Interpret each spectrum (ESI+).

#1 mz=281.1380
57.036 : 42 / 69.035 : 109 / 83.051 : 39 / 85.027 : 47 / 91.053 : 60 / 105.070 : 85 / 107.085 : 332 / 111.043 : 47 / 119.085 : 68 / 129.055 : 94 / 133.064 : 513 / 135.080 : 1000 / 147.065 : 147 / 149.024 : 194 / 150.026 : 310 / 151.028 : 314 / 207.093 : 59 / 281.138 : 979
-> The ion is C15H21O5+. Estimated probability 0.99. RT = 0.7 min.
Annotated peaks: m/z 281.138 C15H21O5+ (precursor); m/z 149.024 C8H5O3+ (C7H16O2 lost); m/z 147.065 C6H11O4+ (C9H10O lost); m/z 135.080 C9H11O+ (C6H10O4 lost); m/z 133.064 C9H9O+ (C6H12O4 lost); m/z 129.055 C6H9O3+ (C9H12O2 lost); m/z 119.085 C9H11+ (C6H10O5 lost); m/z 111.043 C6H7O2+ (C9H14O3 lost); m/z 107.085 C8H11+ (C7H10O5 lost); m/z 105.070 C8H9+ (C7H12O5 lost); m/z 91.053 C7H7+ (C8H14O5 lost)

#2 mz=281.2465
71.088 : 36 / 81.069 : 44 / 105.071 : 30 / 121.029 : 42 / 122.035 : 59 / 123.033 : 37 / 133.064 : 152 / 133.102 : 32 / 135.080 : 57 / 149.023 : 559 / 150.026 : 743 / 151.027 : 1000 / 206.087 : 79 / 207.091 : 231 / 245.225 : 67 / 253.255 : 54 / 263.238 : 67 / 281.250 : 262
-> Unknown. RT = 1.0 min

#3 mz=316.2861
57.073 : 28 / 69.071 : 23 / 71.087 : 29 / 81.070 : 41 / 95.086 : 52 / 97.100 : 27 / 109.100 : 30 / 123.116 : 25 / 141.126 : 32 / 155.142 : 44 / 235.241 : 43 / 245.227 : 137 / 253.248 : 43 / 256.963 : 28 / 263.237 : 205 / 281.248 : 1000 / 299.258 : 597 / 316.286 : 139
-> Likely formula C18H34O3 ([M+NH4]+, ion C18H38NO3+). Estimated probability 0.98. RT = 1.1 min.
Annotated peaks: m/z 316.286 C18H38NO3+ (precursor); m/z 299.258 C18H35O3+ (NH3 lost); m/z 281.248 C18H33O2+ (H2O + NH3 lost); m/z 263.237 C18H31O+ (2 H2O + NH3 lost); m/z 245.227 C18H29+ (H9NO3 lost); m/z 235.241 C17H31+ (CH7NO3 lost); m/z 155.142 C10H19O+ (C8H19NO2 lost); m/z 95.086 C7H11+; m/z 81.070 C6H9+
Structure candidates for C18H34O3 [M+NH4]+, most likely first: 10-Oxooctadecanoic acid, CCCCCCCCC(=O)CCCCCCCCC(=O)O (0.19); FA 18:1+1O, CCCCCCCCC1OC1CCCCCCCC(=O)O (0.13); 9-Oxooctadecanoic acid, CCCCCCCCCC(=O)CCCCCCCC(=O)O (0.10); 8-oxo-octadecanoic acid, CCCCCCCCCCC(=O)CCCCCCC(=O)O (0.03); 12-Oxooctadecanoic acid, CCCCCCC(=O)CCCCCCCCCCC(=O)O (0.03); other (0.52)

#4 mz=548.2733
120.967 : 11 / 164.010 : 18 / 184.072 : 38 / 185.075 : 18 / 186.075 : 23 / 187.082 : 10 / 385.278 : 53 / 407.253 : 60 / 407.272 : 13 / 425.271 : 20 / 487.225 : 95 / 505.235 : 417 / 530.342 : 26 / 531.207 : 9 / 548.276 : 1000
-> The ion is C27H44NNaO7P+. Likely class: Glycerophospholipids. Estimated probability 0.97. RT = 1.2 min.
Annotated peaks: m/z 548.276 C27H44NNaO7P+ (precursor); m/z 505.235 C25H39NaO7P+ (C2H5N lost)

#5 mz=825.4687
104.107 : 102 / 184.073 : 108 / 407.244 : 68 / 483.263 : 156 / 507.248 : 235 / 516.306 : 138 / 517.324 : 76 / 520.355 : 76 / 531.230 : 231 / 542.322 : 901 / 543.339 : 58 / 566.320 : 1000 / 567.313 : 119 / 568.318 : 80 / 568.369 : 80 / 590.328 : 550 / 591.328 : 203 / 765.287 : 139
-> No annotation. RT = 1.2 min

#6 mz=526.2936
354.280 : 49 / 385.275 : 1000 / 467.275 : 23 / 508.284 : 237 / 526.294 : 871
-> lysophosphatidylethanolamine; LPE 22:6; C27H44NO7P; [M+H]+. RT = 1.3 min.
Annotated peaks: m/z 526.294 C27H45NO7P+ (precursor); m/z 508.284 C27H43NO6P+ (H2O lost); m/z 385.275 C25H37O3+ (C2H8NO4P lost); m/z 354.280 C24H36NO+ (C3H9O6P lost)

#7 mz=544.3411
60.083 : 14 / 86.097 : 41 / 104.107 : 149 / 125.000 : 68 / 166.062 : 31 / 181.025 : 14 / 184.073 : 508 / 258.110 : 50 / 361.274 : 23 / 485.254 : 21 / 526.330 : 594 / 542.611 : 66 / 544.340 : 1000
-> Level 3: LPC 20:4 | C28H50NO7P | [M+H]+. RT = 1.3 min.
Annotated peaks: m/z 544.340 C28H51NO7P+ (precursor); m/z 526.330 C28H49NO6P+ (H2O lost); m/z 184.073 C5H15NO4P+; m/z 166.062 C5H13NO3P+; m/z 125.000 C2H6O4P+; m/z 104.107 C5H14NO+; m/z 86.097 C5H12N+

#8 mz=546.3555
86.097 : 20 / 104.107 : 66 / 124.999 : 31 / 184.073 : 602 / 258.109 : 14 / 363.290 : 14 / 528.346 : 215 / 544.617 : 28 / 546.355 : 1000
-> Level 3: LPC 20:3 | C28H52NO7P | [M+H]+. Double-bond position and branching are not determined. RT = 1.5 min.
Annotated peaks: m/z 546.355 C28H53NO7P+ (precursor); m/z 528.346 C28H51NO6P+ (H2O lost); m/z 184.073 C5H15NO4P+; m/z 124.999 C2H6O4P+; m/z 104.107 C5H14NO+

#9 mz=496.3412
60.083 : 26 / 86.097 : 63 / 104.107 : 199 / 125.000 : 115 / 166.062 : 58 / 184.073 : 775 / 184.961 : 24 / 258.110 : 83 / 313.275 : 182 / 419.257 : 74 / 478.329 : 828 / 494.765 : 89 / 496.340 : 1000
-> [M+H]+ of LPC 16:0, C24H50NO7P (rule-based lipid annotation). RT = 1.5 min.
Annotated peaks: m/z 496.340 C24H51NO7P+ (precursor); m/z 478.329 C24H49NO6P+ (H2O lost); m/z 419.257 C21H40O6P+ (C3H11NO lost); m/z 313.275 C19H37O3+ (C5H14NO4P lost); m/z 184.073 C5H15NO4P+; m/z 166.062 C5H13NO3P+; m/z 125.000 C2H6O4P+; m/z 104.107 C5H14NO+; m/z 86.097 C5H12N+

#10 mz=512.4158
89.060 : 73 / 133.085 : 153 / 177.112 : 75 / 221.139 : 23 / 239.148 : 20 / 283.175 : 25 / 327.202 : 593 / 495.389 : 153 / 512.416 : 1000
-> Likely formula C26H54O8 ([M+NH4]+, ion C26H58NO8+). Likely class: Organooxygen compounds. Estimated probability 0.97. RT = 1.6 min.
Annotated peaks: m/z 512.416 C26H58NO8+ (precursor); m/z 495.389 C26H55O8+ (NH3 lost); m/z 327.202 C14H31O8+ (C12H27N lost); m/z 283.175 C12H27O7+; m/z 177.112 C8H17O4+; m/z 133.085 C6H13O3+; m/z 89.060 C4H9O2+
Structure candidates for C26H54O8 [M+NH4]+, most likely first: Dodecylheptaglycol, CCCCCCCCCCCCOCCOCCOCCOCCOCCOCCOCCO (0.18); CCCCCCCCCCC(C)OCCOCCOCCOCCOCCOCCOCCO (in silico) (0.07); CCCCCCCC(CCCC)OCCOCCOCCOCCOCCOCCOCCO (0.06); other (0.69)

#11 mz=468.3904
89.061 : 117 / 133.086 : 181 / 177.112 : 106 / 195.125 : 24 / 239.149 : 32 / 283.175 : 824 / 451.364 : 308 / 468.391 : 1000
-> Likely formula C24H50O7 ([M+NH4]+, ion C24H54NO7+). Likely class: Organooxygen compounds. Estimated probability 0.98. RT = 1.7 min.
Annotated peaks: m/z 468.391 C24H54NO7+ (precursor); m/z 451.364 C24H51O7+ (NH3 lost); m/z 283.175 C12H27O7+ (C12H27N lost)
Structure candidates for C24H50O7 [M+NH4]+, most likely first: Hexaethylene glycol monododecyl ether, CCCCCCCCCCCCOCCOCCOCCOCCOCCOCCO (0.45); CCCCCCCCCCC(C)OCCOCCOCCOCCOCCOCCO (in silico) (0.04); CCCCCCCC(CCCC)OCCOCCOCCOCCOCCOCCO (0.03); other (0.48)

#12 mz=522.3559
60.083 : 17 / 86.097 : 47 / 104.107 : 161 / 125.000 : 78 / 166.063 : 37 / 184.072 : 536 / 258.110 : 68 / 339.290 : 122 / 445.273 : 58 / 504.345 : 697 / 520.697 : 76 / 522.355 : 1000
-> Level 3: LPC 18:1 | C26H52NO7P | [M+H]+. RT = 1.7 min.
Annotated peaks: m/z 522.355 C26H53NO7P+ (precursor); m/z 504.345 C26H51NO6P+ (H2O lost); m/z 445.273 C23H42O6P+ (C3H11NO lost); m/z 339.290 C21H39O3+ (C5H14NO4P lost); m/z 258.110 C8H21NO6P+; m/z 184.072 C5H15NO4P+; m/z 166.063 C5H13NO3P+; m/z 125.000 C2H6O4P+; m/z 104.107 C5H14NO+; m/z 86.097 C5H12N+

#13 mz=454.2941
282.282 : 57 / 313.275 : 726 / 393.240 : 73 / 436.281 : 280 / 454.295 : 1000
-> LPE 16:0, C21H44NO7P, [M+H]+; lysophosphatidylethanolamine by its class-specific fragments. RT = 1.8 min.
Annotated peaks: m/z 454.295 C21H45NO7P+ (precursor); m/z 436.281 C21H43NO6P+ (H2O lost); m/z 393.240 C19H38O6P+ (C2H7NO lost); m/z 313.275 C19H37O3+ (C2H8NO4P lost)

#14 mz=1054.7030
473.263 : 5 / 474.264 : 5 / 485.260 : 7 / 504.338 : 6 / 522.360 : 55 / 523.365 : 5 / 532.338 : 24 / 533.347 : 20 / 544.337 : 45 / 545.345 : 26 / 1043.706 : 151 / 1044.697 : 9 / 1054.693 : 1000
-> Unassigned. RT = 1.8 min

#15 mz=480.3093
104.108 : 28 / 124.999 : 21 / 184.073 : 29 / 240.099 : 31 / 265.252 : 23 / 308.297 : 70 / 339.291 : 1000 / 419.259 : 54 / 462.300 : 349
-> Lipid: LPE 18:1 (C23H46NO7P, [M+H]+). RT = 1.9 min.
Annotated peaks: m/z 462.300 C23H45NO6P+ (H2O lost); m/z 339.291 C21H39O3+ (C2H8NO4P lost)

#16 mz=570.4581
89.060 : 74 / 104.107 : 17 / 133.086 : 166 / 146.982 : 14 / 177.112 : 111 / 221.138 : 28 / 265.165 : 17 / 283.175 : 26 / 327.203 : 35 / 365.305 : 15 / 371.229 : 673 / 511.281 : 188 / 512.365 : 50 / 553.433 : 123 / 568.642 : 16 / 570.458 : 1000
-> Likely formula C29H60O9 ([M+NH4]+, ion C29H64NO9+). Likely class: Organooxygen compounds. Estimated probability 0.96. RT = 1.9 min.
Annotated peaks: m/z 570.458 C29H64NO9+ (precursor); m/z 553.433 C29H61O9+ (NH3 lost); m/z 371.229 C16H35O9+ (C13H29N lost); m/z 327.203 C14H31O8+; m/z 221.138 C10H21O5+; m/z 177.112 C8H17O4+; m/z 133.086 C6H13O3+; m/z 89.060 C4H9O2+
Structure candidates for C29H60O9 [M+NH4]+, most likely first: CCCCCCCCCCCC(C)OCCOCCOCCOCCOCCOCCOCCOCCO (0.23); CCCCCCCCCCCCCOCCOCCOCCOCCOCCOCCOCCOCCO (0.06); CCCCCCC(CCCCCC)OCCOCCOCCOCCOCCOCCOCCOCCO (in silico) (0.03); other (0.68)

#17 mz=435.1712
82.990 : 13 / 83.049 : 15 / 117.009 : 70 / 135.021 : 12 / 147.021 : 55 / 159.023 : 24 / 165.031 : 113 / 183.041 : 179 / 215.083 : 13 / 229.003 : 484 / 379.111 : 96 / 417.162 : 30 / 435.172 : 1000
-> Likely formula C19H32O7P2 ([M+H]+, ion C19H33O7P2+). Estimated probability 0.95. RT = 2.0 min.
Annotated peaks: m/z 435.172 C19H33O7P2+ (precursor); m/z 229.003 C5H11O6P2+; m/z 165.031 C5H10O4P+; m/z 147.021 C5H8O3P+
Structure candidates for C19H32O7P2 [M+H]+, most likely first: CC(C)(C)c1ccc(OP2OCC(CO)(COP(O)O)CO2)c(C(C)(C)C)c1 (in silico) (0.20); other (0.80)

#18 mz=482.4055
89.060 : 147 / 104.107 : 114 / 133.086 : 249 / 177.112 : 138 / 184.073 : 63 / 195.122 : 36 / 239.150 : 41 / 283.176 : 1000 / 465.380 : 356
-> Likely formula C25H52O7 ([M+NH4]+, ion C25H56NO7+). Likely class: Organooxygen compounds. Estimated probability 0.94. RT = 2.0 min.
Annotated peaks: m/z 465.380 C25H53O7+ (NH3 lost); m/z 283.176 C12H27O7+ (C13H29N lost); m/z 239.150 C10H23O6+
Structure candidates for C25H52O7 [M+NH4]+, most likely first: CCCCCCCCCCCCCOCCOCCOCCOCCOCCOCCO (0.22); CCCCCCCCCCCC(C)OCCOCCOCCOCCOCCOCCO (in silico) (0.10); other (0.68)

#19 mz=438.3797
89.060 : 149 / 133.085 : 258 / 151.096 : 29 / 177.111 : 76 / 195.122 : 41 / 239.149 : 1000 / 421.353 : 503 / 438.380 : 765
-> Likely formula C23H48O6 ([M+NH4]+, ion C23H52NO6+). Estimated probability 0.98. RT = 2.1 min.
Annotated peaks: m/z 438.380 C23H52NO6+ (precursor); m/z 421.353 C23H49O6+ (NH3 lost); m/z 239.149 C10H23O6+ (C13H29N lost); m/z 195.122 C8H19O5+
Structure candidates for C23H48O6 [M+NH4]+, most likely first: 2-[2-[2-[2-(2-tridecoxyethoxy)ethoxy]ethoxy]ethoxy]ethanol, CCCCCCCCCCCCCOCCOCCOCCOCCOCCO (0.20); CCCCCCCCCCCC(C)OCCOCCOCCOCCOCCO (in silico) (0.08); CC(C)CC(C)CCCC(C)CCOCCOCCOCCOCCOCCO (0.03); other (0.69)

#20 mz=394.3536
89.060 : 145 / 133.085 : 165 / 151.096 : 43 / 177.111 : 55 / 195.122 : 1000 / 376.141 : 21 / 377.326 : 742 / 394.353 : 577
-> Likely formula C21H44O5 ([M+NH4]+, ion C21H48NO5+). Likely class: Organooxygen compounds. Estimated probability 0.95. RT = 2.1 min.
Annotated peaks: m/z 394.353 C21H48NO5+ (precursor); m/z 377.326 C21H45O5+ (NH3 lost); m/z 195.122 C8H19O5+ (C13H29N lost); m/z 151.096 C6H15O4+
Structure candidates for C21H44O5 [M+NH4]+, most likely first: 2-[2-[2-(2-tridecoxyethoxy)ethoxy]ethoxy]ethanol, CCCCCCCCCCCCCOCCOCCOCCOCCO (0.26); 2-[2-[2-[2-(11-methyldodecoxy)ethoxy]ethoxy]ethoxy]ethanol, CC(C)CCCCCCCCCCOCCOCCOCCOCCO (0.03); other (0.71)

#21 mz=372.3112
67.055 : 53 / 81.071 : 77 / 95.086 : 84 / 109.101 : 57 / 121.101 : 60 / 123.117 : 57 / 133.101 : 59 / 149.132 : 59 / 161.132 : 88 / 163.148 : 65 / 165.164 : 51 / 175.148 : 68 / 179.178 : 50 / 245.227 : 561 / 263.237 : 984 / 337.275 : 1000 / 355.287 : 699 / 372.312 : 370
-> [M+NH4]+ of MG 18:2, C21H38O4. Estimated probability 0.96. RT = 2.2 min.
Annotated peaks: m/z 372.312 C21H42NO4+ (precursor); m/z 337.275 C21H37O3+ (H2O + NH3 lost); m/z 263.237 C18H31O+ (C3H11NO3 lost); m/z 245.227 C18H29+ (C3H13NO4 lost); m/z 175.148 C13H19+ (C8H23NO4 lost); m/z 165.164 C12H21+; m/z 163.148 C12H19+; m/z 161.132 C12H17+; m/z 149.132 C11H17+; m/z 133.101 C10H13+; m/z 123.117 C9H15+; m/z 121.101 C9H13+; m/z 109.101 C8H13+; m/z 95.086 C7H11+; m/z 81.071 C6H9+; m/z 67.055 C5H7+

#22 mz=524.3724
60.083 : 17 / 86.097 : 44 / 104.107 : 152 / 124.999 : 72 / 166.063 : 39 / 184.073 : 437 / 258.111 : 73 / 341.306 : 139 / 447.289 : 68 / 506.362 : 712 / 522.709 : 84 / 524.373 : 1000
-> [M+H]+ of LPC 18:0, C26H54NO7P (rule-based lipid annotation). RT = 2.4 min.
Annotated peaks: m/z 524.373 C26H55NO7P+ (precursor); m/z 506.362 C26H53NO6P+ (H2O lost); m/z 447.289 C23H44O6P+ (C3H11NO lost); m/z 184.073 C5H15NO4P+; m/z 166.063 C5H13NO3P+; m/z 124.999 C2H6O4P+; m/z 104.107 C5H14NO+; m/z 86.097 C5H12N+

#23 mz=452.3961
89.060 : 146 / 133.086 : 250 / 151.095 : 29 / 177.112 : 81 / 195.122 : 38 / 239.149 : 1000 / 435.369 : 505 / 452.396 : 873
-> Likely formula C24H50O6 ([M+NH4]+, ion C24H54NO6+). Likely class: Organooxygen compounds. Estimated probability 0.98. RT = 2.5 min.
Annotated peaks: m/z 452.396 C24H54NO6+ (precursor); m/z 435.369 C24H51O6+ (NH3 lost); m/z 239.149 C10H23O6+
Structure candidates for C24H50O6 [M+NH4]+, most likely first: CCCCCCCCCCCCCCOCCOCCOCCOCCOCCO (0.43); CCCCCCCCCCCCC(C)OCCOCCOCCOCCOCCO (in silico) (0.05); other (0.52)

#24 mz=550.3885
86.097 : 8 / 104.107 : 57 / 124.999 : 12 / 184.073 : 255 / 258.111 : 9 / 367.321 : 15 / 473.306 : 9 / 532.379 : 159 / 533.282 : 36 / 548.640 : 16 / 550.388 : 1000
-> Lipid: LPC 20:1 (C28H56NO7P, [M+H]+). RT = 2.5 min.
Annotated peaks: m/z 550.388 C28H57NO7P+ (precursor); m/z 532.379 C28H55NO6P+ (H2O lost); m/z 367.321 C23H43O3+ (C5H14NO4P lost); m/z 184.073 C5H15NO4P+; m/z 124.999 C2H6O4P+; m/z 104.107 C5H14NO+

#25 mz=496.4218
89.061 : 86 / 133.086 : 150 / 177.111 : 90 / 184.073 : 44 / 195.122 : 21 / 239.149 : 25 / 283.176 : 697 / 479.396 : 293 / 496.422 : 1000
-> Likely formula C26H54O7 ([M+NH4]+, ion C26H58NO7+). Estimated probability 0.99. RT = 2.6 min.
Annotated peaks: m/z 496.422 C26H58NO7+ (precursor); m/z 479.396 C26H55O7+ (NH3 lost); m/z 283.176 C12H27O7+
Structure candidates for C26H54O7 [M+NH4]+, most likely first: 3,6,9,12,15,18-Hexaoxadotriacontan-1-ol, CCCCCCCCCCCCCCOCCOCCOCCOCCOCCOCCO (0.30); CCCCCCCCCCCCC(C)OCCOCCOCCOCCOCCOCCO (in silico) (0.07); other (0.63)

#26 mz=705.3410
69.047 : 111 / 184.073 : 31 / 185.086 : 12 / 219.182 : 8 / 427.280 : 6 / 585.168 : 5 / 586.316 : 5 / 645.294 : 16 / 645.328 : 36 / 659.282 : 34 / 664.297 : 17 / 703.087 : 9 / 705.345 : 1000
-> Unknown. RT = 2.7 min

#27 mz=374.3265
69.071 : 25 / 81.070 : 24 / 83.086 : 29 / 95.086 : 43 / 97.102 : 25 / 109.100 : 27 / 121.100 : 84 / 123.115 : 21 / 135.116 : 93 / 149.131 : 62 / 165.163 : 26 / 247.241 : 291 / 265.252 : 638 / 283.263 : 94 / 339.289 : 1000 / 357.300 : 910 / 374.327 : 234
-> [M+NH4]+ of MG 18:1, C21H40O4. Estimated probability 0.91. RT = 2.9 min.
Annotated peaks: m/z 374.327 C21H44NO4+ (precursor); m/z 357.300 C21H41O4+ (NH3 lost); m/z 339.289 C21H39O3+ (H2O + NH3 lost); m/z 283.263 C18H35O2+ (C3H9NO2 lost); m/z 265.252 C18H33O+ (C3H11NO3 lost); m/z 247.241 C18H31+ (C3H13NO4 lost); m/z 149.131 C11H17+; m/z 135.116 C10H15+; m/z 121.100 C9H13+; m/z 95.086 C7H11+

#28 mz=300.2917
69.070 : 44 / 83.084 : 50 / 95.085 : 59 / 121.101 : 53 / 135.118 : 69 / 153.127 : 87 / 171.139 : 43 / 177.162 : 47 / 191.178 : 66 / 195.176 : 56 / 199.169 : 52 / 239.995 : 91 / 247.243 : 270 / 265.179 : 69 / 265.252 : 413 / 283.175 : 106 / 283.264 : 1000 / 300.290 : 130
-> The ion is C18H38NO2+. Estimated probability 1.00. RT = 3.1 min.
Annotated peaks: m/z 300.290 C18H38NO2+ (precursor); m/z 283.264 C18H35O2+ (NH3 lost); m/z 265.252 C18H33O+ (H2O + NH3 lost); m/z 247.243 C18H31+ (2 H2O + NH3 lost); m/z 199.169 C12H23O2+ (C6H15N lost); m/z 153.127 C10H17O+ (C8H21NO lost); m/z 121.101 C9H13+ (C9H25NO2 lost); m/z 95.085 C7H11+; m/z 83.084 C6H11+; m/z 69.070 C5H9+

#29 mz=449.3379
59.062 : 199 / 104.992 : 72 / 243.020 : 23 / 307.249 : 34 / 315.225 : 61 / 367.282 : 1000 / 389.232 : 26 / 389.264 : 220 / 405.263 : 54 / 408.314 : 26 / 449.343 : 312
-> No annotation. RT = 3.2 min

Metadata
Species: Mus musculus
Strain: C57BL/6
Time: 24 weeks of age
Material: plasma
Treatment: high-fat diet, diet reversed to control
Study: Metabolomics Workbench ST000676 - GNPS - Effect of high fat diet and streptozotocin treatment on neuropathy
